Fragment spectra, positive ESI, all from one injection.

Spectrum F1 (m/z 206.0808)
> 118.064 53 C8H8N+ (*c1c[nH]c2ccccc12),
> 130.064 100 C9H8N+ indolylmethyl (quinolinium),
> 131.072 21 C9H9N+•,
> 132.080 26 C9H10N+ (*Cc1c[nH]c2ccccc12),
> 142.066 23 C10H8N+ loss of CH2O2 + H2O,
> 143.073 21 C10H9N+•,
> 146.062 15,
> 160.075 19 C10H10NO+ loss of CH2O2,
> 170.061 28,
> 188.069 12
Assignment: Indolelactic acid, C11H11NO3, [M+H]+, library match (level 2). SMILES c1cccc2c(CC(O)C(=O)O)c[nH]c12. Elutes at 205 s.

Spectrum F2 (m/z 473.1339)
> 108.044 35 C6H6NO+,
> 136.075 25 C8H10NO+,
> 156.011 36 C6H6NO2S+,
> 156.076 100 C6H10N3O2+,
> 227.113 22,
> 260.114 33 C11H18NO6+,
> 286.091 23 C12H16NO7+ loss of C6H9N3O2S,
> 311.081 64 C12H15N4O4S+ loss of C6H10O5,
> 353.092 40 C14H17N4O5S+ loss of C4H8O4,
> 473.132 74 precursor
Assignment: C18H25N4O9S+; most likely C18H24N4O9S as [M+H]+. No structure assigned. Class: Benzene and substituted derivatives. Elutes at 215 s.
Structure candidates for C18H24N4O9S [M+H]+, most likely first: COc1cc(NS(=O)(=O)c2ccc(NC3OC(CO)C(O)C(O)C3O)cc2)nc(OC)n1 (in silico), p=0.16 | something else, p=0.84

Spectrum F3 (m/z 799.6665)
> 146.982 6,
> 184.073 100 C5H15NO4P+,
> 185.075 5,
> 613.573 4,
> 614.590 5,
> 615.590 4,
> 738.572 13,
> 739.584 5,
> 796.639 3,
> 797.657 11
Assignment: [M+H]+ of SM 41:2;O2, C46H91N2O6P. Elutes at 552 s.

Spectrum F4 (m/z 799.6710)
> 146.978 8,
> 184.073 100 C5H15NO4P+,
> 592.596 4,
> 614.581 12,
> 615.575 5,
> 738.577 19,
> 739.583 6,
> 797.650 13
Assignment: [M+H]+ of SM 41:2;O2, C46H91N2O6P. Elutes at 596 s.

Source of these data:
Source given for the study: food metagenome
Mass spectrometer: maXis
Method: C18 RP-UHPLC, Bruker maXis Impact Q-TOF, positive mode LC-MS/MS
Extract: ethanol
Material: food and beverage
Title: Global Foodomics dataset 3500
